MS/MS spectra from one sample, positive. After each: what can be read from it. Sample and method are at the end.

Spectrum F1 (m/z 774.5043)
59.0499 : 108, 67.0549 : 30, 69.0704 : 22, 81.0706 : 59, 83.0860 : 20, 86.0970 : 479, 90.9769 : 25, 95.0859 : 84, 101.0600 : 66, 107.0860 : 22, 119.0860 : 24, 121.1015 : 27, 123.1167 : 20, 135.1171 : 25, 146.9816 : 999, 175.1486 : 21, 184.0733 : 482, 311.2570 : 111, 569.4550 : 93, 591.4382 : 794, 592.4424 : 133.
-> C42H74NNaO8P+; most likely C42H74NO8P as [M+Na]+. No structure assigned. (p = 0.95). tR 52.6 min.
Assigned peaks: m/z 591.4382 C30H65NaO7P+ | m/z 311.2570 C17H36NaO3+ | m/z 146.9816 C2H5NaO4P+ | m/z 101.0600 C5H9O2+ | m/z 95.0859 C7H11+ | m/z 86.0970 C5H12N+ | m/z 81.0706 C6H9+ | m/z 59.0499 C3H7O+

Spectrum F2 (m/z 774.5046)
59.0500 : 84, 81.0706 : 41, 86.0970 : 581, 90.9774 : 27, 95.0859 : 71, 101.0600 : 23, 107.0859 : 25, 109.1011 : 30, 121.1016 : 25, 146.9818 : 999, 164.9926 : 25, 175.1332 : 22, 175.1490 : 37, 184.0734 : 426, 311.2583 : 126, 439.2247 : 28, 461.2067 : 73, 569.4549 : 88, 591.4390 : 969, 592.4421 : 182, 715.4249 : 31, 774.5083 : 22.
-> C42H74NNaO8P+; most likely C42H74NO8P as [M+Na]+. No structure assigned. Likely class: Glycerophospholipids. (p = 0.96). tR 52.3 min.
Assigned peaks: m/z 774.5083 C42H74NNaO8P+ precursor | m/z 461.2067 C23H35NaO6P+ | m/z 311.2583 C19H35O3+ | m/z 146.9818 C2H5NaO4P+ | m/z 95.0859 C7H11+ | m/z 86.0970 C5H12N+ | m/z 81.0706 C6H9+ | m/z 59.0500 C3H7O+

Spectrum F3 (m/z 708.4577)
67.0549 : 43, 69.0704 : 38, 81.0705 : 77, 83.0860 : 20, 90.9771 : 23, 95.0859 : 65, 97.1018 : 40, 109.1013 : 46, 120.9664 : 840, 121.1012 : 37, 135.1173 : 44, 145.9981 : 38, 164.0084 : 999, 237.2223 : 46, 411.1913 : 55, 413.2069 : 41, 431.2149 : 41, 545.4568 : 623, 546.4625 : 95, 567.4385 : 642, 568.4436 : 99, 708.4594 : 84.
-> C37H68NNaO8P+; most likely C37H68NO8P as [M+Na]+. No structure assigned. Likely class: Glycerophospholipids. (p = 0.95). tR 52.4 min.
Assigned peaks: m/z 708.4594 C37H68NNaO8P+ precursor | m/z 567.4385 C35H60NaO4+ | m/z 413.2069 C19H35NaO6P+ | m/z 411.1913 C19H33NaO6P+ | m/z 237.2223 C16H29O+ | m/z 164.0084 C2H8NNaO4P+ | m/z 135.1173 C10H15+ | m/z 109.1013 C8H13+ | m/z 95.0859 C7H11+ | m/z 81.0705 C6H9+ | m/z 67.0549 C5H7+

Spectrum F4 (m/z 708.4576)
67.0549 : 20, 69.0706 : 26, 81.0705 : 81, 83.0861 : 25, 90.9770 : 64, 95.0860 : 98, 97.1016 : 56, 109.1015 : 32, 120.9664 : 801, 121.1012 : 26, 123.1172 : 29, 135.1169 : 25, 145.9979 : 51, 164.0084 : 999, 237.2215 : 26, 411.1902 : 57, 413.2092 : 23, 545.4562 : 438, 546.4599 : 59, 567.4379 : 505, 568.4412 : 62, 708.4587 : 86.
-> C37H68NNaO8P+; most likely C37H68NO8P as [M+Na]+. No structure assigned. (p = 0.95). tR 52.3 min.
Assigned peaks: m/z 708.4587 C37H68NNaO8P+ precursor | m/z 545.4562 C33H62NaO4+ | m/z 164.0084 C2H8NNaO4P+ | m/z 145.9979 C2H6NNaO3P+ | m/z 97.1016 C7H13+ | m/z 95.0860 C7H11+ | m/z 81.0705 C6H9+

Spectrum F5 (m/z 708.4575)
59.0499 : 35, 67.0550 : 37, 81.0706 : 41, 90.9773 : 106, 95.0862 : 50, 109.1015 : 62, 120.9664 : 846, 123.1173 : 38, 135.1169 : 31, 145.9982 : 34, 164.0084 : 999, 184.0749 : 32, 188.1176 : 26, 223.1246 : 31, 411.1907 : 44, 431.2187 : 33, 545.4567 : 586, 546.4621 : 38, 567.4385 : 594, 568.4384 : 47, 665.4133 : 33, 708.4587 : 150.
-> C37H68NNaO8P+; most likely C37H68NO8P as [M+Na]+. No structure assigned. Likely class: Glycerophospholipids. (p = 0.95). tR 52.2 min.
Assigned peaks: m/z 708.4587 C37H68NNaO8P+ precursor | m/z 568.4384 C36H58NO4+ | m/z 567.4385 C35H60NaO4+ | m/z 164.0084 C2H8NNaO4P+ | m/z 109.1015 C8H13+ | m/z 95.0862 C7H11+ | m/z 81.0706 C6H9+

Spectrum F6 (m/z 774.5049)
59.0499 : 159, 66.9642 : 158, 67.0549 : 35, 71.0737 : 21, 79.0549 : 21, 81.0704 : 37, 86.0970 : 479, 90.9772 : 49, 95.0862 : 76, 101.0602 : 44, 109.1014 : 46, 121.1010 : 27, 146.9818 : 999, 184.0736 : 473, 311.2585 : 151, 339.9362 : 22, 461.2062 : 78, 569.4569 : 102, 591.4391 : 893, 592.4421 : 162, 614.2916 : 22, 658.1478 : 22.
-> C42H74NNaO8P+; most likely C42H74NO8P as [M+Na]+. No structure assigned. Likely class: Glycerophospholipids. (p = 0.95). tR 52.5 min.
Assigned peaks: m/z 311.2585 C19H35O3+ | m/z 146.9818 C2H5NaO4P+ | m/z 109.1014 C8H13+ | m/z 101.0602 C5H9O2+ | m/z 95.0862 C7H11+ | m/z 86.0970 C5H12N+ | m/z 59.0499 C3H7O+

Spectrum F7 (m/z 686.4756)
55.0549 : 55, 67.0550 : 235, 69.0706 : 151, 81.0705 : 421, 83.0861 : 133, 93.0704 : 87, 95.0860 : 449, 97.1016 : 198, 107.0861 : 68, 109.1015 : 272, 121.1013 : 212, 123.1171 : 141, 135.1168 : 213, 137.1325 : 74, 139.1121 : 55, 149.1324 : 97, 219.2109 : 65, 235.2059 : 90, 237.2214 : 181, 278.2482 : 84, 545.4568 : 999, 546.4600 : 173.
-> [M+H]+ of PE 32:3, C37H68NO8P (rule-based lipid annotation). tR 52.3 min.
Assigned peaks: m/z 545.4568 C35H61O4+ | m/z 278.2482 C18H32NO+ | m/z 237.2214 C16H29O+ | m/z 235.2059 C16H27O+ | m/z 219.2109 C16H27+ | m/z 149.1324 C11H17+ | m/z 139.1121 C9H15O+ | m/z 137.1325 C10H17+ | m/z 135.1168 C10H15+ | m/z 123.1171 C9H15+ | m/z 121.1013 C9H13+ | m/z 109.1015 C8H13+ | m/z 107.0861 C8H11+ | m/z 97.1016 C7H13+ | m/z 95.0860 C7H11+ | m/z 93.0704 C7H9+ | m/z 83.0861 C6H11+ | m/z 81.0705 C6H9+ | m/z 69.0706 C5H9+ | m/z 67.0550 C5H7+ | m/z 55.0549 C4H7+

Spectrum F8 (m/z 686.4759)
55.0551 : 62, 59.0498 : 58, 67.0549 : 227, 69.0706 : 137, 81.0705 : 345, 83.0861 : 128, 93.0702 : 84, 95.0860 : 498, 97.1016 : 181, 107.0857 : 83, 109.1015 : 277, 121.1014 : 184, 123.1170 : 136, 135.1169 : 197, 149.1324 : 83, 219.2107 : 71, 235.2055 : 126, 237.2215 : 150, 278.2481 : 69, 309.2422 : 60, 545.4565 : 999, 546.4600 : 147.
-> PE 32:3, C37H68NO8P, [M+H]+; phosphatidylethanolamine by its class-specific fragments. tR 52.2 min.
Assigned peaks: m/z 545.4565 C35H61O4+ | m/z 278.2481 C18H32NO+ | m/z 237.2215 C16H29O+ | m/z 235.2055 C16H27O+ | m/z 219.2107 C16H27+ | m/z 149.1324 C11H17+ | m/z 135.1169 C10H15+ | m/z 123.1170 C9H15+ | m/z 121.1014 C9H13+ | m/z 109.1015 C8H13+ | m/z 107.0857 C8H11+ | m/z 97.1016 C7H13+ | m/z 95.0860 C7H11+ | m/z 93.0702 C7H9+ | m/z 83.0861 C6H11+ | m/z 81.0705 C6H9+ | m/z 69.0706 C5H9+ | m/z 67.0549 C5H7+ | m/z 59.0498 C3H7O+ | m/z 55.0551 C4H7+

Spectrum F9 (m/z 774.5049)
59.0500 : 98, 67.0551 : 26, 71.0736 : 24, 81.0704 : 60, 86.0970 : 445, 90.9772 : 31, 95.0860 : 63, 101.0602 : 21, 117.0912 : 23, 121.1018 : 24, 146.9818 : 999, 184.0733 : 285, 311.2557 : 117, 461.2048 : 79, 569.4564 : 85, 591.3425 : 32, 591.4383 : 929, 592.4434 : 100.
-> C42H74NNaO8P+; most likely C42H74NO8P as [M+Na]+. No structure assigned. Likely class: Glycerophospholipids. (p = 0.96). tR 52.2 min.
Assigned peaks: m/z 591.4383 C30H65NaO7P+ | m/z 311.2557 C17H36NaO3+ | m/z 146.9818 C2H5NaO4P+ | m/z 95.0860 C7H11+ | m/z 86.0970 C5H12N+ | m/z 81.0704 C6H9+ | m/z 59.0500 C3H7O+

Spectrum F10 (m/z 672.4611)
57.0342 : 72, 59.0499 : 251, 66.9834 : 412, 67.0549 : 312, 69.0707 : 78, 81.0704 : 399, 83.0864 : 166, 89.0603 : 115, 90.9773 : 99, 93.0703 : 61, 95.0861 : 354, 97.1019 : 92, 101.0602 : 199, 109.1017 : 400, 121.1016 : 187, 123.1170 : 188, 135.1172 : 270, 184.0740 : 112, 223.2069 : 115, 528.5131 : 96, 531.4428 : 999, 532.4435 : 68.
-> Ion formula C36H67NO8P+; adduct and structure open. Likely class: Glycerophospholipids. (p = 0.98). tR 52.4 min.
Assigned peaks: m/z 531.4428 C34H59O4+ | m/z 223.2069 C15H27O+ | m/z 184.0740 C5H15NO4P+ | m/z 135.1172 C10H15+ | m/z 123.1170 C9H15+ | m/z 121.1016 C9H13+ | m/z 109.1017 C8H13+ | m/z 101.0602 C5H9O2+ | m/z 97.1019 C7H13+ | m/z 95.0861 C7H11+ | m/z 93.0703 C7H9+ | m/z 83.0864 C6H11+ | m/z 81.0704 C6H9+ | m/z 69.0707 C5H9+ | m/z 67.0549 C5H7+ | m/z 59.0499 C3H7O+ | m/z 57.0342 C3H5O+

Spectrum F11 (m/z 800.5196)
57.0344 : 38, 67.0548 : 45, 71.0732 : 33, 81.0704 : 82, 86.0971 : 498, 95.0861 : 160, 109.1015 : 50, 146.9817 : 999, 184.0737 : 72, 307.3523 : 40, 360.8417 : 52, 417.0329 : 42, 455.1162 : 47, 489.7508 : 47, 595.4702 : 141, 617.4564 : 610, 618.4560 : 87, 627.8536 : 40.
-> C44H76NNaO8P+; most likely C44H76NO8P as [M+Na]+. No structure assigned. Likely class: Glycerophospholipids. (p = 0.91). tR 52.4 min.
Assigned peaks: m/z 146.9817 C2H5NaO4P+ | m/z 109.1015 C8H13+ | m/z 95.0861 C7H11+ | m/z 86.0971 C5H12N+ | m/z 81.0704 C6H9+ | m/z 67.0548 C5H7+

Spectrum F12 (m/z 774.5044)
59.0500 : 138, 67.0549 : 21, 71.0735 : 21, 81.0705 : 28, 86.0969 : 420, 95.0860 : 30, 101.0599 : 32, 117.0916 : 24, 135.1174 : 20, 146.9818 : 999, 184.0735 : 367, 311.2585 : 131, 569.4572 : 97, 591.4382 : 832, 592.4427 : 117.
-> C42H74NNaO8P+; most likely C42H74NO8P as [M+Na]+. No structure assigned. Likely class: Glycerophospholipids. (p = 0.96). tR 52.4 min.
Assigned peaks: m/z 591.4382 C30H65NaO7P+ | m/z 311.2585 C19H35O3+ | m/z 146.9818 C2H5NaO4P+ | m/z 86.0969 C5H12N+ | m/z 59.0500 C3H7O+

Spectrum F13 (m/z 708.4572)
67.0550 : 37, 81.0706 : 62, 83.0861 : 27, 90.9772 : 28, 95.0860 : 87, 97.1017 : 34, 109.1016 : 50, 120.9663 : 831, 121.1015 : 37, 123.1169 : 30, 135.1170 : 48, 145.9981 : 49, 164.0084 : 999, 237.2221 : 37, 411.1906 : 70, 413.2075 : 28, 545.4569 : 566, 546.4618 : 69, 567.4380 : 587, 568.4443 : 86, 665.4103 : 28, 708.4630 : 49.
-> C37H68NNaO8P+; most likely C37H68NO8P as [M+Na]+. No structure assigned. Likely class: Glycerophospholipids. (p = 0.95). tR 52.5 min.
Assigned peaks: m/z 708.4630 C37H68NNaO8P+ precursor | m/z 164.0084 C2H8NNaO4P+ | m/z 145.9981 C2H6NNaO3P+ | m/z 135.1170 C10H15+ | m/z 109.1016 C8H13+ | m/z 95.0860 C7H11+ | m/z 81.0706 C6H9+

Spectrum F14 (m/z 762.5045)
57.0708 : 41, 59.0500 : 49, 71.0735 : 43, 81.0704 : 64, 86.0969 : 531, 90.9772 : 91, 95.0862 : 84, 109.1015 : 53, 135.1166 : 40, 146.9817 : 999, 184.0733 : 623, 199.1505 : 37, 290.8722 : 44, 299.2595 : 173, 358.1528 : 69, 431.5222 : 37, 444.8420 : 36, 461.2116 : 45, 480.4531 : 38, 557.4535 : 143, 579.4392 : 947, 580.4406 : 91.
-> C41H74NNaO8P+; most likely C41H74NO8P as [M+Na]+. No structure assigned. Likely class: Glycerophospholipids. (p = 0.95). tR 52.3 min.
Assigned peaks: m/z 299.2595 C18H35O3+ | m/z 146.9817 C2H5NaO4P+ | m/z 109.1015 C8H13+ | m/z 95.0862 C7H11+ | m/z 86.0969 C5H12N+ | m/z 81.0704 C6H9+ | m/z 59.0500 C3H7O+ | m/z 57.0708 C4H9+

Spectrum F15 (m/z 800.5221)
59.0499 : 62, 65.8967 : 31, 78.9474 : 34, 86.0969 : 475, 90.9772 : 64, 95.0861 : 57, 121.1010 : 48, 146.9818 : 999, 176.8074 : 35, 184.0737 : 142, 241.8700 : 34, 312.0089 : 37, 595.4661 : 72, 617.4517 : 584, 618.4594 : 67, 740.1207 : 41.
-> C44H76NNaO8P+; most likely C44H76NO8P as [M+Na]+. No structure assigned. Likely class: Glycerophospholipids. (p = 0.91). tR 52.2 min.
Assigned peaks: m/z 146.9818 C2H5NaO4P+ | m/z 121.1010 C9H13+ | m/z 95.0861 C7H11+ | m/z 86.0969 C5H12N+ | m/z 59.0499 C3H7O+

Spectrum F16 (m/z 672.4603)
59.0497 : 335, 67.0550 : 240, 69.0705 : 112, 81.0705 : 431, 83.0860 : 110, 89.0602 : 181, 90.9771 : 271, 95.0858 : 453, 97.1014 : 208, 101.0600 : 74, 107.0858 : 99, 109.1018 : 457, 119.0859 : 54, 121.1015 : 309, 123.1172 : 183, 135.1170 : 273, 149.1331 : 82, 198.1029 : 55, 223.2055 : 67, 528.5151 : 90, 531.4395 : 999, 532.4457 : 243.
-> Level 3: PE 31:3 | C36H66NO8P | [M+H]+. Sum composition; the individual chains are not resolved. tR 52.3 min.
Assigned peaks: m/z 223.2055 C15H27O+ | m/z 149.1331 C11H17+ | m/z 135.1170 C10H15+ | m/z 123.1172 C9H15+ | m/z 121.1015 C9H13+ | m/z 119.0859 C9H11+ | m/z 109.1018 C8H13+ | m/z 107.0858 C8H11+ | m/z 101.0600 C5H9O2+ | m/z 97.1014 C7H13+ | m/z 95.0858 C7H11+ | m/z 83.0860 C6H11+ | m/z 81.0705 C6H9+ | m/z 69.0705 C5H9+ | m/z 67.0550 C5H7+ | m/z 59.0497 C3H7O+

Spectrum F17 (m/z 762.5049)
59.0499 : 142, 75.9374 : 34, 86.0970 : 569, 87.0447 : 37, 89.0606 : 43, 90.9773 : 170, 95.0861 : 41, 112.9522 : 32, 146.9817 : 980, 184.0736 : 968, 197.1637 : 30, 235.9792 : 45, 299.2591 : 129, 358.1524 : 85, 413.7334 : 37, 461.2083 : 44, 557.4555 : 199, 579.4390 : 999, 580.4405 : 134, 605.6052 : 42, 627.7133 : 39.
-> Ion formula C41H74NNaO8P+; adduct and structure open. (p = 0.96). tR 52.4 min.
Assigned peaks: m/z 557.4555 C34H62NaO4+ | m/z 461.2083 C23H35NaO6P+ | m/z 299.2591 C18H35O3+ | m/z 146.9817 C2H5NaO4P+ | m/z 95.0861 C7H11+ | m/z 86.0970 C5H12N+ | m/z 59.0499 C3H7O+

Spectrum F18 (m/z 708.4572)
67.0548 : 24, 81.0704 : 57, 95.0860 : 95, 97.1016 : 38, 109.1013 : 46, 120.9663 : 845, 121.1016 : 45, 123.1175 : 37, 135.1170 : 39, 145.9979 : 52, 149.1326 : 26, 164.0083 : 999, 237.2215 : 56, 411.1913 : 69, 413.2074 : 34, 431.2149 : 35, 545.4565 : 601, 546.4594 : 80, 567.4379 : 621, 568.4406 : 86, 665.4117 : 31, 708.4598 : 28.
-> C37H68NNaO8P+; most likely C37H68NO8P as [M+Na]+. No structure assigned. Likely class: Glycerophospholipids. (p = 0.95). tR 52.6 min.
Assigned peaks: m/z 708.4598 C37H68NNaO8P+ precursor | m/z 411.1913 C19H33NaO6P+ | m/z 237.2215 C16H29O+ | m/z 164.0083 C2H8NNaO4P+ | m/z 145.9979 C2H6NNaO3P+ | m/z 121.1016 C9H13+ | m/z 109.1013 C8H13+ | m/z 95.0860 C7H11+ | m/z 81.0704 C6H9+

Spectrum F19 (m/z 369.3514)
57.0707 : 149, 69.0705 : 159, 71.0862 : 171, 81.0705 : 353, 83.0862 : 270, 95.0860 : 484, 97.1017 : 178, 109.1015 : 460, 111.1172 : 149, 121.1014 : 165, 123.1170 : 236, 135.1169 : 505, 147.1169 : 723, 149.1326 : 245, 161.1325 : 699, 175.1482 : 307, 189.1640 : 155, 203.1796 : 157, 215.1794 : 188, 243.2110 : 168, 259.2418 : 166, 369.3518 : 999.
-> Ion formula C27H45+; adduct and structure open. Likely class: Steroids and steroid derivatives. (p = 1.00). tR 52.5 min.
Assigned peaks: m/z 369.3518 C27H45+ precursor | m/z 243.2110 C18H27+ | m/z 215.1794 C16H23+ | m/z 203.1796 C15H23+ | m/z 189.1640 C14H21+ | m/z 175.1482 C13H19+ | m/z 161.1325 C12H17+ | m/z 149.1326 C11H17+ | m/z 147.1169 C11H15+ | m/z 135.1169 C10H15+ | m/z 123.1170 C9H15+ | m/z 121.1014 C9H13+ | m/z 111.1172 C8H15+ | m/z 109.1015 C8H13+ | m/z 97.1017 C7H13+ | m/z 95.0860 C7H11+ | m/z 83.0862 C6H11+ | m/z 81.0705 C6H9+ | m/z 71.0862 C5H11+ | m/z 69.0705 C5H9+ | m/z 57.0707 C4H9+

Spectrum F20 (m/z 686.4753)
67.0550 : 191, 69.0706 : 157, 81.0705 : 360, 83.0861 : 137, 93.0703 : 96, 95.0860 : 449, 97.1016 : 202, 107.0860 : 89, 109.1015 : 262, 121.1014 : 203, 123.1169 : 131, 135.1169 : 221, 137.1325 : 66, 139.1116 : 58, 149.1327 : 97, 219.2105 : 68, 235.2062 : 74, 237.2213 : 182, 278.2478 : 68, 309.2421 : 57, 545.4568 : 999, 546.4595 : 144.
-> PE 32:3, C37H68NO8P, [M+H]+; phosphatidylethanolamine by its class-specific fragments. tR 52.6 min.
Assigned peaks: m/z 545.4568 C35H61O4+ | m/z 278.2478 C18H32NO+ | m/z 237.2213 C16H29O+ | m/z 235.2062 C16H27O+ | m/z 149.1327 C11H17+ | m/z 139.1116 C9H15O+ | m/z 137.1325 C10H17+ | m/z 135.1169 C10H15+ | m/z 123.1169 C9H15+ | m/z 121.1014 C9H13+ | m/z 109.1015 C8H13+ | m/z 107.0860 C8H11+ | m/z 97.1016 C7H13+ | m/z 95.0860 C7H11+ | m/z 93.0703 C7H9+ | m/z 83.0861 C6H11+ | m/z 81.0705 C6H9+ | m/z 69.0706 C5H9+ | m/z 67.0550 C5H7+

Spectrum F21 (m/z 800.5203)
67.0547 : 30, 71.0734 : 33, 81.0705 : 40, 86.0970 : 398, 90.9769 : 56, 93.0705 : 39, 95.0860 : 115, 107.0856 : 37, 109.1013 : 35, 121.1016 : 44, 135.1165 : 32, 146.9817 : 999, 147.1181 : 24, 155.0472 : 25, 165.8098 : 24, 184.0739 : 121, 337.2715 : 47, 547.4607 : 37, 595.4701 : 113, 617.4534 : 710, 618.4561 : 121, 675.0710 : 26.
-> C44H76NNaO8P+; most likely C44H76NO8P as [M+Na]+. No structure assigned. (p = 0.92). tR 52.5 min.
Assigned peaks: m/z 617.4534 C32H67NaO7P+ | m/z 337.2715 C19H38NaO3+ | m/z 146.9817 C2H5NaO4P+ | m/z 121.1016 C9H13+ | m/z 95.0860 C7H11+ | m/z 86.0970 C5H12N+

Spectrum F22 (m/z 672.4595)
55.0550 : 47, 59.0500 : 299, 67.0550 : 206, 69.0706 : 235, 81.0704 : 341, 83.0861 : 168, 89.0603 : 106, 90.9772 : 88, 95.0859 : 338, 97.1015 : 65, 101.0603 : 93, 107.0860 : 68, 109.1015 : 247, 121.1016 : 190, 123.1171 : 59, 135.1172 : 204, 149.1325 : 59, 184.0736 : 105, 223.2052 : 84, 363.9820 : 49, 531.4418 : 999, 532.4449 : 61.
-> Ion formula C36H67NO8P+; adduct and structure open. Likely class: Glycerophospholipids. (p = 0.98). tR 52.5 min.
Assigned peaks: m/z 531.4418 C34H59O4+ | m/z 184.0736 C5H15NO4P+ | m/z 149.1325 C11H17+ | m/z 135.1172 C10H15+ | m/z 123.1171 C9H15+ | m/z 121.1016 C9H13+ | m/z 109.1015 C8H13+ | m/z 107.0860 C8H11+ | m/z 101.0603 C5H9O2+ | m/z 97.1015 C7H13+ | m/z 95.0859 C7H11+ | m/z 83.0861 C6H11+ | m/z 81.0704 C6H9+ | m/z 69.0706 C5H9+ | m/z 67.0550 C5H7+ | m/z 59.0500 C3H7O+ | m/z 55.0550 C4H7+

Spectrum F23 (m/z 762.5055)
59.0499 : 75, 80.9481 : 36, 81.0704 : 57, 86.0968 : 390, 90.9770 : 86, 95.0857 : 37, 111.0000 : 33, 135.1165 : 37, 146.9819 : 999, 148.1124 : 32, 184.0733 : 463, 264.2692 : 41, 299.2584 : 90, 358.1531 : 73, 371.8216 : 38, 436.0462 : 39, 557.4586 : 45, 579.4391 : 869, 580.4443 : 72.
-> C41H74NNaO8P+; most likely C41H74NO8P as [M+Na]+. No structure assigned. Likely class: Glycerophospholipids. (p = 0.95). tR 52.2 min.
Assigned peaks: m/z 557.4586 C36H61O4+ | m/z 299.2584 C18H35O3+ | m/z 264.2692 C18H34N+ | m/z 146.9819 C2H5NaO4P+ | m/z 86.0968 C5H12N+ | m/z 81.0704 C6H9+ | m/z 59.0499 C3H7O+

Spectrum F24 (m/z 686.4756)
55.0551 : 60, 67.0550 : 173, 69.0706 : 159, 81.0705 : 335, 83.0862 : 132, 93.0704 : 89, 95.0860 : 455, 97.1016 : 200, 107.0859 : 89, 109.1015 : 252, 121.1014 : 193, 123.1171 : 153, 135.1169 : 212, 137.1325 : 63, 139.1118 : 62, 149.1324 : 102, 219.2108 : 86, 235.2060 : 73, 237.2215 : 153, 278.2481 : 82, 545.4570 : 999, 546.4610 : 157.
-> [M+H]+ of PE 32:3, C37H68NO8P (rule-based lipid annotation). tR 52.4 min.
Assigned peaks: m/z 545.4570 C35H61O4+ | m/z 278.2481 C18H32NO+ | m/z 237.2215 C16H29O+ | m/z 235.2060 C16H27O+ | m/z 219.2108 C16H27+ | m/z 149.1324 C11H17+ | m/z 139.1118 C9H15O+ | m/z 137.1325 C10H17+ | m/z 135.1169 C10H15+ | m/z 123.1171 C9H15+ | m/z 121.1014 C9H13+ | m/z 109.1015 C8H13+ | m/z 107.0859 C8H11+ | m/z 97.1016 C7H13+ | m/z 95.0860 C7H11+ | m/z 93.0704 C7H9+ | m/z 83.0862 C6H11+ | m/z 81.0705 C6H9+ | m/z 69.0706 C5H9+ | m/z 67.0550 C5H7+ | m/z 55.0551 C4H7+

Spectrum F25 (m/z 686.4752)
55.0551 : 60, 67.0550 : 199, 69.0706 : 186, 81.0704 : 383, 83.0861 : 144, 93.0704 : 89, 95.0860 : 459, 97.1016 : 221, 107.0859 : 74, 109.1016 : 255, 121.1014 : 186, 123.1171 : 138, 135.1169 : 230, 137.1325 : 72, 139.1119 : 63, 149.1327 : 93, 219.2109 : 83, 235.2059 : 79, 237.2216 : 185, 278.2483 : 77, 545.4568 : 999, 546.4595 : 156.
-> PE 32:3, C37H68NO8P, [M+H]+; phosphatidylethanolamine by its class-specific fragments. tR 52.5 min.
Assigned peaks: m/z 545.4568 C35H61O4+ | m/z 278.2483 C18H32NO+ | m/z 237.2216 C16H29O+ | m/z 235.2059 C16H27O+ | m/z 219.2109 C16H27+ | m/z 149.1327 C11H17+ | m/z 139.1119 C9H15O+ | m/z 137.1325 C10H17+ | m/z 135.1169 C10H15+ | m/z 123.1171 C9H15+ | m/z 121.1014 C9H13+ | m/z 109.1016 C8H13+ | m/z 107.0859 C8H11+ | m/z 97.1016 C7H13+ | m/z 95.0860 C7H11+ | m/z 93.0704 C7H9+ | m/z 83.0861 C6H11+ | m/z 81.0704 C6H9+ | m/z 69.0706 C5H9+ | m/z 67.0550 C5H7+ | m/z 55.0551 C4H7+

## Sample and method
Species: Bathymodiolus childressi
Mass spectrometer: Q Exactive
Preparation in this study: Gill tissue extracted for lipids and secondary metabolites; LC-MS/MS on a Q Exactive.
Run details: material: gill tissue
Project: Bathymodiolus comp
Repository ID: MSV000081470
